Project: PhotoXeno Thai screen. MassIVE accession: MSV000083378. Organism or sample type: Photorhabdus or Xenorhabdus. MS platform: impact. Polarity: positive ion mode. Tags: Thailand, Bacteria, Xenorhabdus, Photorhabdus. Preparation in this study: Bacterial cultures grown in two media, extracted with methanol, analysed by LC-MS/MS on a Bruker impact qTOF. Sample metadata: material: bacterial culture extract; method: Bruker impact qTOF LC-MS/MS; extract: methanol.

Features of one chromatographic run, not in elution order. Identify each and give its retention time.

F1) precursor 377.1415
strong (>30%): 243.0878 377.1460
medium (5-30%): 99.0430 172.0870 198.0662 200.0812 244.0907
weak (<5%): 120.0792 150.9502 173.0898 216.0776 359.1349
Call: [M+H]+ of C17H20N4O6: Riboflavin, Cc1cc2nc3c(=O)[nH]c(=O)nc-3n(CC(O)C(O)C(O)CO)c2cc1C. Likely class: Pteridines and derivatives. Retention 4.1 min.
Fragment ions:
  377.1460 C17H21N4O6+ precursor
  359.1349 C17H19N4O5+ (loss of H2O)
  200.0812 C11H10N3O+
  198.0662 C11H8N3O+
  172.0870 C10H10N3+
  99.0430 C5H7O2+
Possible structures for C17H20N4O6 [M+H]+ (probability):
  Riboflavin, Cc1cc2nc3c(=O)[nH]c(=O)nc-3n(CC(O)C(O)C(O)CO)c2cc1C 0.94
  other 0.06

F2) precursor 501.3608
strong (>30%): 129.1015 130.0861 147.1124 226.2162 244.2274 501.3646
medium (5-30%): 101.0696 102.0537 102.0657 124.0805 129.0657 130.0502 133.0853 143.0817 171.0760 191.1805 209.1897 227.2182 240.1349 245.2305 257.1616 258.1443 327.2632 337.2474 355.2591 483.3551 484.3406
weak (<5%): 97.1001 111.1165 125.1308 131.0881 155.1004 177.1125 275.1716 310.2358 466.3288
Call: C25H49N4O6+; most likely C25H48N4O6 as [M+H]+. No structure assigned. Retention 7.8 min.
Fragment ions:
  501.3646 C25H49N4O6+ precursor
  484.3406 C25H46N3O6+ (loss of NH3)
  483.3551 C25H47N4O5+ (loss of H2O)
  466.3288 C25H44N3O5+ (loss of H2O + NH3)
  310.2358 C18H32NO3+
  244.2274 C14H30NO2+
  226.2162 C14H28NO+
  209.1897 C14H25O+
  191.1805 C14H23+
  171.0760 C7H11N2O3+
  147.1124 C6H15N2O2+
  143.0817 C6H11N2O2+
  130.0861 C6H12NO2+
  130.0502 C5H8NO3+
  129.0657 C5H9N2O2+
  125.1308 C9H17+
  111.1165 C8H15+
  102.0657 C3H8N3O+
  102.0537 C4H8NO2+
  101.0696 C4H9N2O+
  97.1001 C7H13+
Possible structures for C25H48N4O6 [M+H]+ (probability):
  CCCCCCCCCCCC(O)CC(=O)NC(CCC(N)=O)C(=O)NC(CCCCN)C(=O)O (in silico) 0.15
  other 0.85

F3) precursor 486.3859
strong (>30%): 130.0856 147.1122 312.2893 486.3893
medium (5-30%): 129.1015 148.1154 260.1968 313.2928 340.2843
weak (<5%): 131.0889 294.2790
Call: C26H52N3O5+; most likely C26H51N3O5 as [M+H]+. No structure assigned. Likely class: Polypeptides. Retention 8.8 min.
Fragment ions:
  486.3893 C26H52N3O5+ precursor
  340.2843 C20H38NO3+
  312.2893 C19H38NO2+
  147.1122 C6H15N2O2+
  130.0856 C6H12NO2+
Possible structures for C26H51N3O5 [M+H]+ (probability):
  CCCCCCCCCCCC(O)CC(=O)NC(C(=O)NC(CCCCN)C(=O)O)C(C)CC (in silico) 0.09
  CCCCCCCCCCCC(O)CC(=O)NC(CC(C)C)C(=O)NC(CCCCN)C(=O)O (in silico) 0.04
  other 0.87

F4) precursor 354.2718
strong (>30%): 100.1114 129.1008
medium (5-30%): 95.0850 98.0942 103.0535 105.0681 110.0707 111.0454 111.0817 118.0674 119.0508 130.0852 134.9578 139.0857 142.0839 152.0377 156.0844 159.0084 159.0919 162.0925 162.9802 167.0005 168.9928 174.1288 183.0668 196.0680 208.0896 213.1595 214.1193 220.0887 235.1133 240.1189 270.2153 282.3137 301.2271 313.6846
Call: The ion is C19H36N3O3+. Possibly formed in the source. Retention 7.9 min.
Fragment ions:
  301.2271 C19H29N2O+ (loss of 2 H2O + NH3)
  270.2153 C14H28N3O2+ (loss of C5H8O)
  214.1193 C9H16N3O3+
  213.1595 C11H21N2O2+
  174.1288 C12H16N+
  159.0919 C10H11N2+
  142.0839 C7H12NO2+
  139.0857 C7H11N2O+
  130.0852 C6H12NO2+
  110.0707 C5H8N3+
  105.0681 C8H9+
  103.0535 C8H7+
  100.1114 C6H14N+
  98.0942 C6H12N+
  95.0850 C7H11+

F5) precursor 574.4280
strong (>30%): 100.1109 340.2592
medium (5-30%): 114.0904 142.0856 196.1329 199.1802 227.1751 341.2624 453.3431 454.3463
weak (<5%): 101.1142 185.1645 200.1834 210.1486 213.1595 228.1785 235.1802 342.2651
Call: C32H56N5O4+; most likely C32H55N5O4 as [M+H]+. No structure assigned. Likely class: Carboxylic acids and derivatives. Retention 7.5 min.
Fragment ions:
  227.1751 C12H23N2O2+
  213.1595 C11H21N2O2+
  199.1802 C11H23N2O+
  196.1329 C11H18NO2+
  142.0856 C7H12NO2+
  114.0904 C6H12NO+
  100.1109 C6H14N+
Possible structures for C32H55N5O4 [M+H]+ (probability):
  CC(C)C(NC(=O)C(C(C)C)N(C)C)C(=O)N(C)C(C(=O)N(C)C(C(=O)NCCc1ccccc1)C(C)C)C(C)C (in silico) 0.13
  Rhabdopeptide 2, CNC(C(=O)N(C)C(CC(C)C)C(=O)NC(C(=O)N(C)C(C(=O)NCCc1ccccc1)C(C)C)C(C)C)C(C)C 0.12
  Rhabdopeptide 1, CNC(CC(C)C)C(=O)N(C)C(C(=O)NC(C(=O)N(C)C(C(=O)NCCc1ccccc1)C(C)C)C(C)C)C(C)C 0.10
  CNC(CC(C)C)C(=O)NC(C(=O)N(C)C(C(=O)N(C)C(C(=O)NCCc1ccccc1)C(C)C)C(C)C)C(C)C 0.08
  other 0.57

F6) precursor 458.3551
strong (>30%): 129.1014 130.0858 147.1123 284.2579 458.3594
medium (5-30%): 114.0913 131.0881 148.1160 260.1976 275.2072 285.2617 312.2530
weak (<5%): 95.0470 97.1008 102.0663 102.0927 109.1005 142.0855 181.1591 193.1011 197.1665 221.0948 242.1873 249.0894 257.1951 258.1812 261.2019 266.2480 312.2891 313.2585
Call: C24H48N3O5+; most likely C24H47N3O5 as [M+H]+. No structure assigned. Retention 7.9 min.
Fragment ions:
  458.3594 C24H48N3O5+ precursor
  312.2530 C18H34NO3+
  284.2579 C17H34NO2+
  266.2480 C17H32NO+
  260.1976 C12H26N3O3+
  147.1123 C6H15N2O2+
  142.0855 C7H12NO2+
  130.0858 C6H12NO2+
  114.0913 C6H12NO+
  97.1008 C7H13+
Possible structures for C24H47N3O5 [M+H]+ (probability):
  CCCCCCCCCC(O)CC(=O)NC(C(=O)NC(CCCCN)C(=O)O)C(C)CC (in silico) 0.09
  CCCCCCCCCC(O)CC(=O)NC(CC(C)C)C(=O)NC(CCCCN)C(=O)O (in silico) 0.06
  other 0.85

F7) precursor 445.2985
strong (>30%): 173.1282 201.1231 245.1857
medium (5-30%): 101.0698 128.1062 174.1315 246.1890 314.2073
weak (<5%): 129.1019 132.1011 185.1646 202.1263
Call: C21H41N4O6+; most likely C21H40N4O6 as [M+H]+. No structure assigned. Retention 5.7 min.
Fragment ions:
  245.1857 C12H25N2O3+
  201.1231 C9H17N2O3+
  173.1282 C8H17N2O2+
  128.1062 C7H14NO+
  101.0698 C4H9N2O+

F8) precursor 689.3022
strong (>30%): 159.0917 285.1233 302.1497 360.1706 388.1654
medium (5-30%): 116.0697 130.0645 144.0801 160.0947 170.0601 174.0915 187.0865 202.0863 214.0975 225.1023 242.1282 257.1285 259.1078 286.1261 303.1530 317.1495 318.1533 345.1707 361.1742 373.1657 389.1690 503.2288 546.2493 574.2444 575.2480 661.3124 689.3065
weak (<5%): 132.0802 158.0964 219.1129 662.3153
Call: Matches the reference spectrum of xeneprotide A. Formula C39H40N6O6, ion [M+H]+, structure CC1OC(=O)C2CCCN2C(=O)C(Cc2c[nH]c3ccccc23)NC(=O)C(Cc2c[nH]c3ccccc23)NC(=O)C1NC(=O)Cc1ccccc1. (Organic acids and derivatives / Peptidomimetics). Retention 8.7 min.
Fragment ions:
  689.3065 C39H41N6O6+ precursor
  661.3124 C38H41N6O5+ (loss of CO)
  574.2444 C34H32N5O4+
  242.1282 C14H16N3O+
  225.1023 C14H13N2O+
  214.0975 C12H12N3O+
  202.0863 C12H12NO2+
  187.0865 C11H11N2O+
  174.0915 C11H12NO+
  170.0601 C11H8NO+
  159.0917 C10H11N2+ tryptophan immonium
  158.0964 C11H12N+
  144.0801 C10H10N+
  132.0802 C9H10N+ (*Cc1c[nH]c2ccccc12)
  130.0645 C9H8N+ indolylmethyl (quinolinium)
  116.0697 C5H10NO2+

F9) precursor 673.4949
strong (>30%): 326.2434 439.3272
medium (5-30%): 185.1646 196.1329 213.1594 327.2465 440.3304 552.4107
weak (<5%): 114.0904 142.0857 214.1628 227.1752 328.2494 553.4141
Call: C37H65N6O5+; most likely C37H64N6O5 as [M+H]+. No structure assigned. Likely class: Carboxylic acids and derivatives. Retention 8.0 min.
Fragment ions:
  213.1594 C11H21N2O2+
  196.1329 C11H18NO2+
  185.1646 C10H21N2O+
  142.0857 C7H12NO2+
Possible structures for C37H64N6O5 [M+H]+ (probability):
  CNC(C(=O)NC(C(=O)N(C)C(C(=O)N(C)C(C(=O)N(C)C(C(=O)NCCc1ccccc1)C(C)C)C(C)C)C(C)C)C(C)C)C(C)C 0.50
  other 0.50

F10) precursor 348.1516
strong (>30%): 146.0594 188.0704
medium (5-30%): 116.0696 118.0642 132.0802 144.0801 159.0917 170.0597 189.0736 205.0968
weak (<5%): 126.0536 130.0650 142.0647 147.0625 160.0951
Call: C17H22N3O5+; most likely C17H21N3O5 as [M+H]+. No structure assigned. Likely class: Carboxylic acids and derivatives. Retention 4.7 min.
Fragment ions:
  205.0968 C11H13N2O2+
  188.0704 C11H10NO2+
  170.0597 C11H8NO+
  159.0917 C10H11N2+
  146.0594 C9H8NO+
  144.0801 C10H10N+
  132.0802 C9H10N+
  130.0650 C9H8N+
  118.0642 C8H8N+
  116.0696 C5H10NO2+

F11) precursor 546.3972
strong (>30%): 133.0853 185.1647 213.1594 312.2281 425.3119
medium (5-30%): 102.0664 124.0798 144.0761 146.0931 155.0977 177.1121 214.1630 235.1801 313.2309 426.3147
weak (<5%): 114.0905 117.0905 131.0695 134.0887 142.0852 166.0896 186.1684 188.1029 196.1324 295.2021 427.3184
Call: C30H52N5O4+; most likely C30H51N5O4 as [M+H]+. No structure assigned. Likely class: Carboxylic acids and derivatives. Retention 7.0 min.
Fragment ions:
  235.1801 C14H23N2O+
  213.1594 C11H21N2O2+
  185.1647 C10H21N2O+
  144.0761 C5H10N3O2+
  102.0664 C3H8N3O+
Possible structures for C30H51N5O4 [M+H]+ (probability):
  Rhabdopeptide K, CNC(C(=O)NC(C(=O)NC(C(=O)N(C)C(C(=O)NCCc1ccccc1)C(C)C)C(C)C)C(C)C)C(C)C 0.30
  CC(C)C(N)C(=O)N(C)C(C(=O)NC(C(=O)N(C)C(C(=O)NCCc1ccccc1)C(C)C)C(C)C)C(C)C (in silico) 0.04
  other 0.66

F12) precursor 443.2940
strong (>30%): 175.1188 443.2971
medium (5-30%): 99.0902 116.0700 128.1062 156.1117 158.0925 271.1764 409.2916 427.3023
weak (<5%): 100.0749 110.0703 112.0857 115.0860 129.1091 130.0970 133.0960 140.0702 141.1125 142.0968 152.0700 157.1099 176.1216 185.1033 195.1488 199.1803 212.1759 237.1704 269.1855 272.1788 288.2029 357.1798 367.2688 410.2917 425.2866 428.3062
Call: C20H39N6O5+; most likely C20H38N6O5 as [M+H]+. No structure assigned. Retention 4.7 min.
Fragment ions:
  443.2971 C20H39N6O5+ precursor
  425.2866 C20H37N6O4+ (loss of H2O)
  367.2688 C19H35N4O3+ (loss of CH4N2O2)
  199.1803 C11H23N2O+
  175.1188 C6H15N4O2+
  158.0925 C6H12N3O2+
  156.1117 C7H14N3O+
  152.0700 C8H10NO2+
  142.0968 C6H12N3O+
  141.1125 C6H13N4+
  133.0960 C5H13N2O2+
  130.0970 C5H12N3O+
  128.1062 C7H14NO+
  116.0700 C5H10NO2+
  115.0860 C5H11N2O+
  112.0857 C5H10N3+
  100.0749 C5H10NO+
  99.0902 C5H11N2+

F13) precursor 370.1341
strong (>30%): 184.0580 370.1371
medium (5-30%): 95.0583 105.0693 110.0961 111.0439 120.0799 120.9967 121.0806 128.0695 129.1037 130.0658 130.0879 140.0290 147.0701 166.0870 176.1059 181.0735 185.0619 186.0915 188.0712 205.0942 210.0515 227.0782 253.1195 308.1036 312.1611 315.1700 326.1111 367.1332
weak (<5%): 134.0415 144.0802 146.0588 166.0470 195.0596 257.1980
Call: C17H21N3NaO5+; most likely C17H21N3O5 as [M+Na]+. No structure assigned. Likely class: Carboxylic acids and derivatives. This ion alone may not settle the call. Retention 4.6 min.
Fragment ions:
  370.1371 C17H21N3NaO5+ precursor
  188.0712 C11H10NO2+
  186.0915 C12H12NO+
  176.1059 C11H14NO+
  166.0870 C9H12NO2+
  146.0588 C9H8NO+
  144.0802 C10H10N+
  130.0658 C9H8N+
  128.0695 C6H10NO2+
  120.0799 C8H10N+
  111.0439 C6H7O2+
  110.0961 C7H12N+
  105.0693 C8H9+

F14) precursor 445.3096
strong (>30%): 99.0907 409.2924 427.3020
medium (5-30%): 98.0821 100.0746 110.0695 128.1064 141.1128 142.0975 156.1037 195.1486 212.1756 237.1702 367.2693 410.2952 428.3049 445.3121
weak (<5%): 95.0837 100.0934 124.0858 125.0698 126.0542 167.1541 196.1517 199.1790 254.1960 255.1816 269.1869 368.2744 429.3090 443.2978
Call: The ion is C20H41N6O5+. This ion alone may not settle the call. Retention 4.8 min.
Fragment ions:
  445.3121 C20H41N6O5+ precursor
  427.3020 C20H39N6O4+ (loss of H2O)
  409.2924 C20H37N6O3+ (loss of 2 H2O)
  367.2693 C19H35N4O3+ (loss of CH6N2O2)
  254.1960 C12H24N5O+
  212.1756 C11H22N3O+
  195.1486 C11H19N2O+
  142.0975 C6H12N3O+
  141.1128 C6H13N4+
  128.1064 C7H14NO+
  110.0695 C5H8N3+
  100.0746 C5H10NO+
  99.0907 C5H11N2+

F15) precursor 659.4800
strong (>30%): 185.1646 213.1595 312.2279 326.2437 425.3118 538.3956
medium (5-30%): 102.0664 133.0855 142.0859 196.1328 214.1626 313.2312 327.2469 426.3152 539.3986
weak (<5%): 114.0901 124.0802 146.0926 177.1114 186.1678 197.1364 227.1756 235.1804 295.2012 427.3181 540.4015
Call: C36H63N6O5+; most likely C36H62N6O5 as [M+H]+. No structure assigned. Likely class: Carboxylic acids and derivatives. Retention 7.6 min.
Fragment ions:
  213.1595 C11H21N2O2+
  196.1328 C11H18NO2+
  185.1646 C10H21N2O+
  142.0859 C7H12NO2+
  102.0664 C3H8N3O+
Possible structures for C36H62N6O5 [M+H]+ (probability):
  Rhabdopeptide N, CNC(C(=O)NC(C(=O)N(C)C(C(=O)NC(C(=O)N(C)C(C(=O)NCCc1ccccc1)C(C)C)C(C)C)C(C)C)C(C)C)C(C)C 0.18
  CC(C)C(N)C(=O)N(C)C(C(=O)NC(C(=O)N(C)C(C(=O)N(C)C(C(=O)NCCc1ccccc1)C(C)C)C(C)C)C(C)C)C(C)C (in silico) 0.12
  Rhabdopeptide L, CNC(C(=O)NC(C(=O)NC(C(=O)N(C)C(C(=O)N(C)C(C(=O)NCCc1ccccc1)C(C)C)C(C)C)C(C)C)C(C)C)C(C)C 0.07
  Rhabdopeptide M, CNC(C(=O)NC(C(=O)N(C)C(C(=O)N(C)C(C(=O)NC(C(=O)NCCc1ccccc1)C(C)C)C(C)C)C(C)C)C(C)C)C(C)C 0.03
  other 0.60

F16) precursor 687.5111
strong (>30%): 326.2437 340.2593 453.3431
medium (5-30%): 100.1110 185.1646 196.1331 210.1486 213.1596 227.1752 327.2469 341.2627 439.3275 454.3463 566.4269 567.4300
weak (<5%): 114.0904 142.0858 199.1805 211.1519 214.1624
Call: C38H67N6O5+; most likely C38H66N6O5 as [M+H]+. No structure assigned. Likely class: Carboxylic acids and derivatives. Retention 8.2 min.
Fragment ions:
  227.1752 C12H23N2O2+
  213.1596 C11H21N2O2+
  210.1486 C12H20NO2+
  199.1805 C11H23N2O+
  196.1331 C11H18NO2+
  185.1646 C10H21N2O+
  100.1110 C6H14N+
Possible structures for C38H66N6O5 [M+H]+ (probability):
  CNC(C(=O)NC(C(=O)N(C)C(C(=O)N(C)C(C(=O)N(C)C(CC(C)C)C(=O)NCCc1ccccc1)C(C)C)C(C)C)C(C)C)C(C)C (in silico) 0.08
  CNC(CC(C)C)C(=O)N(C)C(C(=O)NC(C(=O)N(C)C(C(=O)N(C)C(C(=O)NCCc1ccccc1)C(C)C)C(C)C)C(C)C)C(C)C 0.05
  CNC(CC(C)C)C(=O)NC(C(=O)N(C)C(C(=O)N(C)C(C(=O)N(C)C(C(=O)NCCc1ccccc1)C(C)C)C(C)C)C(C)C)C(C)C 0.05
  other 0.82

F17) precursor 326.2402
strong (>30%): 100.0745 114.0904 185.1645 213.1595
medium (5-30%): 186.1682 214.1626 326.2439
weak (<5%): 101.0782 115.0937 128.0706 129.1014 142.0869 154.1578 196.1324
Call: The ion is C17H32N3O3+. Possibly formed in the source. Retention 7.2 min.
Fragment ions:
  326.2439 C17H32N3O3+ precursor
  213.1595 C11H21N2O2+
  196.1324 C11H18NO2+
  185.1645 C10H21N2O+
  128.0706 C6H10NO2+
  114.0904 C6H12NO+
  100.0745 C5H10NO+

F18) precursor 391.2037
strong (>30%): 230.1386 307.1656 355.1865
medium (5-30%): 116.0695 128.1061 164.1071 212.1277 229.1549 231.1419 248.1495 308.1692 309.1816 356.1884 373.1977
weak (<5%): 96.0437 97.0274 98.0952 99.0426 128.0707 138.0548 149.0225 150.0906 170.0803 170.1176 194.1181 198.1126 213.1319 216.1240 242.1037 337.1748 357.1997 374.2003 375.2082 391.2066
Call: C17H31N2O8+; most likely C17H30N2O8 as [M+H]+. No structure assigned. Likely class: Carboxylic acids and derivatives. Retention 2.0 min.
Fragment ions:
  391.2066 C17H31N2O8+ precursor
  373.1977 C17H29N2O7+ (loss of H2O)
  355.1865 C17H27N2O6+ (loss of 2 H2O)
  309.1816 C16H25N2O4+ (loss of CH6O4)
  307.1656 C16H23N2O4+ (loss of CH8O4)
  248.1495 C11H22NO5+
  230.1386 C11H20NO4+
  229.1549 C11H21N2O3+
  212.1277 C11H18NO3+
  194.1181 C11H16NO2+
  164.1071 C10H14NO+
  128.1061 C7H14NO+
  116.0695 C5H10NO2+
  98.0952 C6H12N+
Possible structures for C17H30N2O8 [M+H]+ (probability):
  CC(C)CC(NCC(=O)C(O)C(O)C(O)CO)C(=O)N1CCCC1C(=O)O (in silico) 0.17
  CCC(C)C(NCC(=O)C(O)C(O)C(O)CO)C(=O)N1CCCC1C(=O)O (in silico) 0.03
  other 0.80
